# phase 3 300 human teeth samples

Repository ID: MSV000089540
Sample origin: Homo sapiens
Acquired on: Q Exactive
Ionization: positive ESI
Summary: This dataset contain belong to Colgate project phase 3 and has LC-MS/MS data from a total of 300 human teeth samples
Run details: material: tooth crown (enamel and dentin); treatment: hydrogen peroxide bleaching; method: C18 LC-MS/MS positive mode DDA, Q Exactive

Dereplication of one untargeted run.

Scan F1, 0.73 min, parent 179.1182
(120.0811 999) (C8H10N+ (C2H5NO lost));(179.1173 313) (C10H15N2O+ precursor);(162.0915 171) (C10H12NO+ (NH3 lost));(163.1232 116);(111.0918 68) (C6H11N2+ (C4H4O lost));(134.0969 45) (C9H12N+ (CH3NO lost))
Interpretation: Composition C10H15N2O+; not identified further. (p = 1.00)

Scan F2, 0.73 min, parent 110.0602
(84.0446 999) (C4H6NO+ (C2H2 lost));(70.0655 421);(84.0810 248);(69.0703 131);(56.0500 131) (C3H6N+ (C3H2O lost));(67.0548 124) (C5H7+ (HNCO lost));(83.0601 84);(110.0598 70) (C6H8NO+ precursor);(55.0183 67) (C3H3O+ (C3H5N lost));(64.0210 60);(55.0674 58)
Interpretation: Composition C6H8NO+; not identified further. (p = 1.00)

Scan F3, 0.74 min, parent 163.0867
(163.0867 999) (C9H11N2O+ precursor);(105.0336 175) (C7H5O+ (C2H6N2 lost));(146.0605 111) (C9H8NO+ (NH3 lost));(145.0762 74) (C9H9N2+ (H2O lost));(70.0653 38) (C4H8N+ (C5H3NO lost));(95.0606 27) (C5H7N2+ (C4H4O lost));(146.0974 26);(136.0758 26) (C8H10NO+ (HCN lost));(114.0552 24);(136.0859 22);(144.9975 22);(78.0276 19)
Interpretation: Composition C9H11N2O+; not identified further. (p = 0.99)

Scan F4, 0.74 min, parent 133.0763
(133.0764 999) (C8H9N2+ precursor);(106.0653 21) (C7H8N+ (HCN lost));(106.9920 18);(107.0607 17) (C6H7N2+ (C2H2 lost));(80.0497 15) (C5H6N+ (C3H3N lost));(77.9874 14);(69.8815 13)
Interpretation: Composition C8H9N2+; not identified further. (p = 0.97)

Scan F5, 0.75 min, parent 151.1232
(151.1233 999) (C9H15N2+ precursor);(84.0810 49) (C5H10N+ (C4H5N lost));(134.0966 18) (C9H12N+ (NH3 lost));(136.0761 14);(108.0811 9) (C7H10N+ (C2H5N lost));(124.0758 9);(110.0604 9);(106.0653 8) (C7H8N+ (C2H7N lost));(125.1075 8) (C7H13N2+ (C2H2 lost));(138.0785 7);(109.0759 7) (C6H9N2+ (C3H6 lost));(135.1006 6);(82.0655 6) (C5H8N+ (C4H7N lost))
Interpretation: Composition C9H15N2+; not identified further. (p = 0.99)

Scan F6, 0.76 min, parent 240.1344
(129.1026 999) (C6H13N2O+ (C5H5NO2 lost));(72.0812 904) (C4H10N+ (C7H8N2O3 lost));(70.0655 562) (C4H8N+ (C7H10N2O3 lost));(127.0870 276) (C6H11N2O+ (C5H7NO2 lost));(115.0870 250) (C5H11N2O+ (C6H7NO2 lost));(98.0966 190) (C6H12N+ (C5H6N2O3 lost));(84.0810 185) (C5H10N+ (C6H8N2O3 lost));(84.0446 178) (C4H6NO+ (C7H12N2O2 lost));(98.0600 102) (C5H8NO+ (C6H10N2O2 lost));(169.0613 100) (C7H9N2O3+ (C4H9N lost));(195.1130 96) (C10H15N2O2+ (CH3NO lost));(139.0869 82) (C7H11N2O+ (C4H7NO2 lost));(240.1337 81) (C11H18N3O3+ precursor);(126.0554 80) (C6H8NO2+ (C5H10N2O lost));(222.1247 74) (C11H16N3O2+ (H2O lost));(141.1028 64) (C7H13N2O+ (C4H5NO2 lost));(111.0919 61) (C6H11N2+ (C5H7NO3 lost));(223.1084 61) (C11H15N2O3+ (NH3 lost));(86.0965 60) (C5H12N+ (C6H6N2O3 lost));(149.0603 60) (C9H9O2+ (C2H9N3O lost));(197.1294 59) (C10H17N2O2+ (HNCO lost));(183.1133 53) (C9H15N2O2+ (C2H3NO lost))
Interpretation: Ion C11H18N3O3+, likely [M+H]+ of C11H17N3O3; structure open. (p = 0.76).
Possible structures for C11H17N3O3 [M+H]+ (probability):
O=C1CCC(C(=O)NCC(=O)N2CCCC2)N1: 0.21
other: 0.79

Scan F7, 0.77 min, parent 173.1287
(173.1289 999) (C8H17N2O2+ precursor);(114.0916 637) (C6H12NO+ (C2H5NO lost));(76.0396 415) (C2H6NO2+ (C6H11N lost));(72.0811 396) (C4H10N+ (C4H7NO2 lost));(142.0867 263) (C7H12NO2+ (CH5N lost));(156.1025 240) (C8H14NO2+ (NH3 lost));(156.1384 207);(81.0700 159) (C6H9+ (C2H8N2O2 lost));(98.0965 155) (C6H12N+ (C2H5NO2 lost));(128.1073 132) (C7H14NO+ (CH3NO lost));(127.0758 81) (C7H11O2+ (CH6N2 lost));(140.1192 71);(74.0716 68);(112.0760 61) (C6H10NO+ (C2H7NO lost));(70.0654 60) (C4H8N+ (C4H9NO2 lost));(100.0391 58) (C4H6NO2+ (C4H11N lost));(114.0554 55) (C5H8NO2+ (C3H9N lost));(126.0914 54) (C7H12NO+ (CH5NO lost));(127.0855 52);(154.0866 50);(140.0702 50);(127.1224 50) (C7H15N2+ (CH2O2 lost))
Interpretation: Composition C8H17N2O2+; not identified further. (p = 1.00)

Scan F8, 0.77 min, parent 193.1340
(193.1337 999) (C11H17N2O+ precursor);(165.1025 495) (C9H13N2O+ (C2H4 lost));(176.1071 316) (C11H14NO+ (NH3 lost));(175.0858 123);(70.0655 97) (C4H8N+ (C7H9NO lost));(175.1233 84) (C11H15N2+ (H2O lost));(166.1054 74);(136.0757 72) (C8H10NO+ (C3H7N lost));(109.0762 68) (C6H9N2+ (C5H8O lost));(174.0912 61);(147.0918 58) (C9H11N2+ (C2H6O lost));(120.0808 55) (C8H10N+ (C3H7NO lost));(148.0755 55) (C9H10NO+ (C2H7N lost));(149.0707 53) (C8H9N2O+ (C3H8 lost));(177.1029 51) (C10H13N2O+ (CH4 lost));(148.1125 47) (C10H14N+ (CH3NO lost));(149.1077 44) (C9H13N2+ (C2H4O lost));(150.0914 42) (C9H12NO+ (C2H5N lost));(164.1069 37) (C10H14NO+ (CH3N lost));(177.0661 36);(165.1393 34) (C10H17N2+ (CO lost));(161.0708 33)
Interpretation: Composition C11H17N2O+; not identified further. (p = 0.99)

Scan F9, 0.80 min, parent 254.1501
(112.0759 999) (C6H10NO+ (C6H10N2O2 lost));(70.0655 776) (C4H8N+ (C8H12N2O3 lost));(140.0710 550) (C7H10NO2+ (C5H10N2O lost));(195.1140 282) (C10H15N2O2+ (C2H5NO lost));(209.1277 191);(254.1509 162) (C12H20N3O3+ precursor);(84.0809 120) (C5H10N+ (C7H10N2O3 lost));(236.1401 87) (C12H18N3O2+ (H2O lost));(115.0869 84) (C5H11N2O+ (C7H9NO2 lost));(141.1028 81) (C7H13N2O+ (C5H7NO2 lost));(100.0757 70) (C5H10NO+ (C7H10N2O2 lost));(151.0872 67) (C8H11N2O+ (C4H9NO2 lost));(183.1494 62) (C10H19N2O+ (C2HNO2 lost));(72.0813 61) (C4H10N+ (C8H10N2O3 lost));(139.0868 59) (C7H11N2O+ (C5H9NO2 lost));(167.1175 58) (C9H15N2O+ (C3H5NO2 lost));(86.0603 56) (C4H8NO+ (C8H12N2O2 lost));(181.0983 56) (C9H13N2O2+ (C3H7NO lost));(112.1123 55) (C7H14N+ (C5H6N2O3 lost));(125.0714 55) (C6H9N2O+ (C6H11NO2 lost));(212.1395 52) (C10H18N3O2+ (C2H2O lost));(98.0965 46) (C6H12N+ (C6H8N2O3 lost))
Interpretation: Composition C12H20N3O3+; not identified further. Class: Carboxylic acids and derivatives. (p = 0.99)

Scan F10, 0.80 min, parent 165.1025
(165.1024 999) (C9H13N2O+ precursor);(137.1076 49) (C8H13N2+ (CO lost));(147.0918 45) (C9H11N2+ (H2O lost));(148.1125 39);(120.0810 36) (C8H10N+ (CH3NO lost));(134.0964 30);(148.0758 27) (C9H10NO+ (NH3 lost));(122.0968 21) (C8H12N+ (HNCO lost));(138.0916 20) (C8H12NO+ (HCN lost));(136.0759 19) (C8H10NO+ (CH3N lost));(70.0655 18) (C4H8N+ (C5H5NO lost));(90.9334 17);(82.0050 16)
Interpretation: Composition C9H13N2O+; not identified further. (p = 0.99)

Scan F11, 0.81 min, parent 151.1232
(86.0967 999) (C5H12N+ (C4H3N lost));(84.0809 692) (C5H10N+ (C4H5N lost));(122.0967 608) (C8H12N+ (CH3N lost));(126.0915 358);(136.0762 283);(70.0654 254) (C4H8N+ (C5H7N lost));(135.1005 209);(137.0606 176);(112.0759 157);(126.0551 121);(83.0607 116) (C4H7N2+ (C5H8 lost));(135.0550 96);(82.0655 93) (C5H8N+ (C4H7N lost));(133.1453 91);(97.0758 88) (C5H9N2+ (C4H6 lost));(111.0809 87);(75.0751 82)
Interpretation: Composition C9H15N2+; not identified further. (p = 0.97)

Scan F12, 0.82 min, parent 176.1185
(176.1188 999) (C10H14N3+ precursor);(109.0762 74) (C6H9N2+ (C4H5N lost));(95.0605 42) (C5H7N2+ (C5H7N lost));(136.0764 38);(159.0920 37) (C10H11N2+ (NH3 lost));(134.0717 37) (C7H8N3+ (C3H6 lost));(149.1080 31) (C9H13N2+ (HCN lost));(97.0763 28) (C5H9N2+ (C5H5N lost));(147.0919 24) (C9H11N2+ (CH3N lost));(148.0867 16) (C8H10N3+ (C2H4 lost));(106.9922 15);(84.8990 13);(70.0652 13) (C4H8N+ (C6H6N2 lost));(59.9082 11)
Interpretation: Composition C10H14N3+; not identified further. (p = 0.99)
